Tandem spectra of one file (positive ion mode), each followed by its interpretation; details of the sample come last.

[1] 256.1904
256.1903 999 C14H26NO3+ precursor
238.1796 146 C14H24NO2+ loss of H2O
230.1170 74
195.0994 56
137.0597 69 C8H9O2+
121.0649 53 C8H9O+
111.0807 299 C7H11O+
99.0455 47
93.0703 67 C7H9+
79.0548 57 C6H7+
ID: The ion is C14H26NO3+. (p = 0.99). Eluted at 2.3 min.

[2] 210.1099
210.1098 999 C9H17NNaO3+ precursor
153.0909 235 C9H13O2+ loss of H4NNaO
151.1116 143
133.1011 207
123.0805 108 C8H11O+ loss of CH6NNaO2
109.1014 127 C8H13+
109.0650 109 C7H9O+
99.0808 115 C6H11O+
99.0444 255 C5H7O2+
93.0703 148 C7H9+
ID: Ion C9H17NNaO3+, likely [M+Na]+ of C9H17NO3; structure open. This ion alone may not settle the call. (p = 0.91). Eluted at 2.2 min.

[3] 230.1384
230.1375 30 C11H20NO4+ precursor
212.1279 81 C11H18NO3+ loss of H2O
202.1436 34
185.1365 143
184.1331 999 C10H18NO2+ loss of CH2O2
166.1226 30
130.0863 33
112.0759 348 C6H10NO+
100.0761 388 C5H10NO+
95.0496 48 C6H7O+
ID: Tentative composition C11H20NO4+. (p = 0.73). Eluted at 2.5 min.

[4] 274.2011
274.2014 676 C14H28NO4+ precursor
225.1482 159 C13H21O3+ loss of CH7NO
189.1120 285 C9H17O4+ loss of C5H11N
184.1331 142 C10H18NO2+ loss of C4H10O2
171.1016 63 C9H15O3+
135.0804 68 C9H11O+
125.0961 251 C8H13O+
97.1015 157 C7H13+
86.0969 852 C5H12N+
86.0606 999 C4H8NO+
ID: The ion is C14H28NO4+. (p = 0.96). Eluted at 2.5 min.

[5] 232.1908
232.1904 206 C12H26NO3+ precursor
215.1469 83
214.1435 561
196.1331 309
173.0596 46
161.1366 54
160.1331 494 C8H18NO2+ loss of C4H8O
115.1312 89
114.1279 999 C7H16N+
114.0917 43 C6H12NO+
ID: Ion C12H26NO3+, likely [M+H]+ of C12H25NO3; structure open. Class: Carboxylic acids and derivatives. (p = 0.95). Eluted at 2.2 min.

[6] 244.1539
244.1531 194 C12H22NO4+ precursor
189.1120 274 C9H17O4+ loss of C3H5N
170.1174 999 C9H16NO2+ loss of C3H6O2
153.0909 197 C9H13O2+ loss of C3H9NO2
135.0804 206 C9H11O+
125.0962 461 C8H13O+
111.0443 190 C6H7O2+
107.0858 293 C8H11+
97.1016 268 C7H13+
83.0860 192 C6H11+
ID: The ion is C12H22NO4+. (p = 0.98). Eluted at 2.2 min.

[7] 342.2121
325.1852 56 C14H29O8+ loss of NH3
325.0924 26
182.0528 34
181.0494 376 C9H9O4+
155.0700 22
133.0859 81
114.0917 30
89.0601 128 C4H9O2+
88.0478 52
87.0446 999 C4H7O2+
ID: Ion C14H32NO8+, likely [M+NH4]+ of C14H28O8; structure open. (p = 0.98). Eluted at 2.2 min.
Candidates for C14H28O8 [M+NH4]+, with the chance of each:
- formylmethyl hexaethylene glycol, O=CCOCCOCCOCCOCCOCCOCCO (0.16)
- something else (0.84)

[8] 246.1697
246.1694 442 C12H24NO4+ precursor
229.1625 186
228.1591 999 C12H22NO3+ loss of H2O
174.1124 235 C8H16NO3+ loss of C4H8O
156.1018 523 C8H14NO2+ loss of C4H10O2
139.0753 235
118.0864 183 C5H12NO2+
100.0760 956 C5H10NO+
90.0918 860 C4H12NO+
83.0860 214 C6H11+
ID: The ion is C12H24NO4+. (p = 1.00). Eluted at 2.4 min.

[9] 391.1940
391.1934 999 C16H32NaO9+ precursor
349.1124 12
331.1705 12
220.1053 11
219.1012 52 C13H15O3+
219.0604 16
189.0907 15 C12H13O2+
167.0336 29 C8H7O4+
150.0265 25
149.0232 266 C8H5O3+
ID: Ion C16H32NaO9+, likely [M+Na]+ of C16H32O9; structure open. This ion alone may not settle the call. (p = 0.92). Eluted at 2.4 min.

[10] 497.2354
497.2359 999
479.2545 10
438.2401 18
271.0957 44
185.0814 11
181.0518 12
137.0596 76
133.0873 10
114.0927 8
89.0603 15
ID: Unassigned. Eluted at 2.3 min.

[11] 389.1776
389.1776 999 C16H30NaO9+ precursor
261.1304 30 C10H22NaO6+
192.0393 27
185.0806 34 C9H13O4+
149.0232 164 C8H5O3+
147.1015 35 C7H15O3+
128.0707 30
111.0443 22 C6H7O2+
103.0757 80 C5H11O2+
89.0602 31 C4H9O2+
ID: Ion C16H30NaO9+, likely [M+Na]+ of C16H30O9; structure open. This ion alone may not settle the call. (p = 0.93). Eluted at 2.5 min.

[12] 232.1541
215.1466 151
214.1434 999 C11H20NO3+ loss of H2O
197.1360 84
196.1330 564 C11H18NO2+ loss of 2 H2O
160.1330 408 C8H18NO2+ loss of C3H4O2
125.0961 55 C8H13O+
115.1312 75
114.1279 854 C7H16N+
114.0916 64 C6H12NO+
97.1015 60 C7H13+
ID: The ion is C11H22NO4+. (p = 0.99). Eluted at 2.2 min.

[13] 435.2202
435.2198 999 C18H36NaO10+ precursor
417.1538 37
375.1983 18 C16H32NaO8+ loss of C2H4O2
263.0914 11
233.0805 66 C13H13O4+
221.0802 12 C12H13O4+
187.0753 11 C12H11O2+
181.0493 97 C9H9O4+
167.0701 116 C9H11O3+
107.0495 19 C7H7O+
ID: Ion C18H36NaO10+, likely [M+Na]+ of C18H36O10; structure open. This ion alone may not settle the call. (p = 0.93). Eluted at 2.5 min.

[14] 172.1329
172.1330 371 C9H18NO2+ precursor
155.1260 116
154.1225 999 C9H16NO+ loss of H2O
137.0960 122 C9H13O+ loss of H2O + NH3
119.0857 97 C9H11+ loss of 2 H2O + NH3
109.1014 486 C8H13+ loss of CH5NO2
99.0807 95 C6H11O+ loss of C3H7NO
95.0858 114 C7H11+ loss of C2H7NO2
83.0860 85 C6H11+ loss of C3H7NO2
76.0399 152 C2H6NO2+ loss of C7H12
ID: The ion is C9H18NO2+. (p = 1.00). Eluted at 2.3 min.

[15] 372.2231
355.1957 209 C15H31O9+ loss of NH3
327.2006 348 C14H31O8+ loss of CH3NO
202.1072 172 C9H16NO4+
177.1120 192 C8H17O4+
147.1014 287 C7H15O3+
133.0859 773
103.0757 685 C5H11O2+
103.0393 522 C4H7O3+
89.0602 999 C4H9O2+
87.0445 181 C4H7O2+
ID: Ion C15H34NO9+, likely [M+NH4]+ of C15H30O9; structure open. Class: Carboxylic acids and derivatives. (p = 0.91). Eluted at 2.2 min.
Candidates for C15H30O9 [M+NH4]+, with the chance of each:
- O=C(O)CCOCCOCCOCCOCCOCCOCCO (0.43)
- COC(=O)COCCOCCOCCOCCOCCOCCO (0.09)
- something else (0.48)

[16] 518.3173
501.2888 27
501.0989 23
219.1223 33 C10H19O5+
177.1119 46 C8H17O4+
133.0859 170
131.0703 37 C6H11O3+
103.0394 18
89.0601 246 C4H9O2+
88.0478 46
87.0445 999 C4H7O2+
ID: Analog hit: undecaethylene glycol | OCCOCCOCCOCCOCCOCCOCCOCCOCCOCCOCCO | [M+NH4]+ | delta -2.0157 | -H2. Ion C22H48NO12+, neutral C22H44O12. The formula is firmer than the structure. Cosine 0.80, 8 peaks. Eluted at 2.7 min.

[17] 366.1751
332.1417 141
331.1382 619 C15H23O8+ loss of H2O + NH3
204.0946 119
203.0912 999 C9H15O5+
186.0841 80
185.0807 722 C9H13O4+
147.0651 140 C6H11O4+
129.0546 335 C6H9O3+
111.0443 473 C6H7O2+
101.0600 254 C5H9O2+
ID: Ion C15H28NO9+, likely [M+NH4]+ of C15H24O9; structure open. (p = 1.00). Eluted at 2.6 min.
Candidates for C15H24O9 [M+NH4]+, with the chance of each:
- O=C(O)CCCCC(=O)OCC(CO)OC(=O)CCCCC(=O)O (0.30)
- O=C(O)CCCCC(=O)OCC(O)COC(=O)CCCCC(=O)O (in silico) (0.10)
- something else (0.60)

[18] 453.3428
453.3429 999 C24H45N4O4+ precursor
436.3355 223
435.3326 640 C24H43N4O3+ loss of H2O
322.2483 370 C18H32N3O2+
228.1593 109 C12H22NO3+
226.1912 119 C12H24N3O+
209.1646 404 C12H21N2O+
181.0493 135 C9H9O4+
114.0915 360 C6H12NO+
96.0812 122 C6H10N+
ID: The ion is C24H45N4O4+. Class: Lactams. (p = 0.99). Eluted at 2.4 min.

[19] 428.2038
428.2035 246 C17H35NO9P+ precursor
410.1927 61 C17H33NO8P+ loss of H2O
185.0766 66
184.0731 999 C5H15NO4P+
124.9998 53 C2H6O4P+
105.1106 50
104.1073 798 C5H14NO+
89.0601 64 C4H9O2+
87.0445 152 C4H7O2+
86.0969 144 C5H12N+
ID: Lipid LPC 9:1;O2 (C17H34NO9P, [M+H]+); chains and positions are not fixed. (p = 0.91). Eluted at 2.3 min.

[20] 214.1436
214.1434 151 C11H20NO3+ precursor
196.1330 111 C11H18NO2+ loss of H2O
172.1330 137 C9H18NO2+ loss of C2H2O
155.1064 159 C9H15O2+ loss of C2H5NO
154.1225 383 C9H16NO+ loss of C2H4O2
137.0959 72 C9H13O+ loss of C2H7NO2
131.1178 80
114.0915 999
109.1014 85 C8H13+
95.0859 82 C7H11+
ID: The ion is C11H20NO3+. (p = 1.00). Eluted at 2.2 min.

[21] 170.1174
170.1173 740 C9H16NO2+ precursor
153.0908 203 C9H13O2+ loss of NH3
142.1225 355 C8H16NO+ loss of CO
135.0804 438 C9H11O+ loss of H2O + NH3
125.0961 986 C8H13O+ loss of CH3NO
124.1121 464 C8H14N+ loss of CH2O2
107.0858 887 C8H11+ loss of CH5NO2
97.1015 999 C7H13+ loss of C2H3NO2
83.0860 578 C6H11+ loss of C3H5NO2
79.0548 332 C6H7+ loss of C3H9NO2
ID: The ion is C9H16NO2+. (p = 1.00). Eluted at 2.2 min.

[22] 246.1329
228.1228 621 C11H18NO4+ loss of H2O
200.1279 580 C10H18NO3+ loss of CH2O2
189.1119 989 C9H17O4+ loss of C2H3NO
186.1487 350
183.1206 152
182.1174 999 C10H16NO2+ loss of CH2O2 + H2O
171.1015 219 C9H15O3+ loss of C2H5NO2
125.0962 560 C8H13O+
97.1015 343 C7H13+
76.0399 152 C2H6NO2+
ID: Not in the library, but it fragments like Suberyl glycine (O=C(O)CCCCCCC(=O)NCC(=O)O) offset by +14.0157 = +CH2. Ion C11H20NO5+, neutral C11H19NO5. The link is tentative. Eluted at 2.3 min.

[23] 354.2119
354.2124 930 C15H32NO8+ precursor
222.1237 175
177.1123 100 C8H17O4+
143.0702 435 C7H11O3+
133.0859 377
131.0703 166 C6H11O3+
99.0455 126
89.0602 484 C4H9O2+
89.0247 93
87.0445 999 C4H7O2+
ID: The ion is C15H32NO8+. This ion alone may not settle the call. (p = 0.95). Eluted at 2.3 min.

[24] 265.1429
265.1427 999 C15H21O4+ precursor
247.1324 156 C15H19O3+ loss of H2O
193.0858 469 C11H13O3+ loss of C4H8O
187.1116 160 C13H15O+ loss of C2H6O3
175.0753 314 C11H11O2+ loss of C4H10O2
159.1166 179 C12H15+
159.0804 191 C11H11O+
147.0803 237 C10H11O+
119.0857 155 C9H11+
111.0443 372 C6H7O2+
ID: The ion is C15H21O4+. (p = 1.00). Eluted at 2.1 min.

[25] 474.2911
457.2640 40
219.1224 28
181.0491 12
177.1120 45 C8H17O4+
133.0859 155
131.0703 33
103.0392 25
89.0602 231 C4H9O2+
88.0478 49
87.0445 999 C4H7O2+
ID: Ion C20H44NO11+, likely [M+NH4]+ of C20H40O11; structure open. (p = 1.00). Eluted at 2.6 min.
Candidates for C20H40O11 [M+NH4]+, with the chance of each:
- CC(=O)OCCOCCOCCOCCOCCOCCOCCOCCOCCO (in silico) (0.23)
- something else (0.77)

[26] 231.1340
213.1234 93 C10H17N2O3+ loss of H2O
189.1118 50 C9H17O4+ loss of CH2N2
171.1207 120
170.1173 999 C9H16NO2+ loss of CH3NO2
153.0908 134 C9H13O2+ loss of CH6N2O2
152.1068 173 C9H14NO+ loss of CH5NO3
125.0961 94 C8H13O+
124.1121 170 C8H14N+
107.0857 72 C8H11+
97.1015 67 C7H13+
ID: Ion C10H19N2O4+, likely [M+H]+ of C10H18N2O4; structure open. Class: Fatty Acyls. (p = 0.97). Eluted at 2.7 min.
Candidates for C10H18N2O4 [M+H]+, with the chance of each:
- NC(=O)NC(=O)CCCCCCCC(=O)O (in silico) (0.22)
- something else (0.78)

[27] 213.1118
213.1118 999 C11H17O4+ precursor
175.0962 272 C8H15O4+ loss of C3H2
172.1329 117
167.0701 126 C9H11O3+ loss of C2H6O
157.0857 170 C8H13O3+ loss of C3H4O
154.1224 295
111.0806 230 C7H11O+
95.0859 110 C7H11+
93.0702 87 C7H9+
83.0860 369 C6H11+
ID: The ion is C11H17O4+. (p = 0.98). Eluted at 2.3 min.

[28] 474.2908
474.2883 143 C20H44NO11+ precursor
459.2789 86
429.2327 255 C18H37O11+ loss of C2H7N
177.1120 265 C8H17O4+
147.0649 99 C6H11O4+
133.0859 869
131.0703 107 C6H11O3+
103.0393 704 C4H7O3+
89.0602 999 C4H9O2+
87.0445 225 C4H7O2+
ID: Ion C20H44NO11+, likely [M+NH4]+ of C20H40O11; structure open. (p = 0.97). Eluted at 2.2 min.
Candidates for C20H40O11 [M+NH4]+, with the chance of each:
- CCOC(=O)COCCOCCOCCOCCOCCOCCOCCOCCO (in silico) (0.19)
- something else (0.81)

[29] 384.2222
349.1855 202 C16H29O8+ loss of H2O + NH3
254.1497 170
239.1487 100 C10H23O6+
217.1065 113
174.0842 102
173.0808 999 C8H13O4+
155.0702 293 C8H11O3+
133.0876 108
111.0443 90 C6H7O2+
89.0602 166 C4H9O2+
ID: Ion C16H34NO9+, likely [M+NH4]+ of C16H30O9; structure open. (p = 0.96). Eluted at 2.5 min.
Candidates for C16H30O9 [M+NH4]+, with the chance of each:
- O=C(O)CCCCC(=O)OCCOCCOCCOCCOCCO (0.52)
- something else (0.48)

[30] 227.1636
209.1533 372 C13H21O2+ loss of H2O
191.1428 187 C13H19O+ loss of 2 H2O
151.1116 578 C10H15O+ loss of C3H8O2
149.1324 156 C11H17+ loss of C2H6O3
133.1011 140
127.1117 363 C8H15O+
123.0805 336 C8H11O+
109.1014 999 C8H13+
99.0808 194
99.0444 151 C5H7O2+
ID: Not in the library, but it fragments like 7-methylidene-10-oxo-4-propan-2-ylundec-5-enoic acid (C=C(C=CC(CCC(=O)O)C(C)C)CCC(C)=O) offset by -26.0157 = -C2H2. Formula C13H22O3, [M+H]+. Treat the relationship as a lead only. Eluted at 2.5 min.

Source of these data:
Source given for the study: environmental samples
MS platform: Q Exactive
Preparation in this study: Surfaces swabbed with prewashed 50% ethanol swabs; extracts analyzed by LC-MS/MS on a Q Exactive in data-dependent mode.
Extract: 50% ethanol swab
Setting: roommates apartment
Material: surface swab
Study: MS Human Habitat Group 4
Tags: Room, floor, furniture, environment
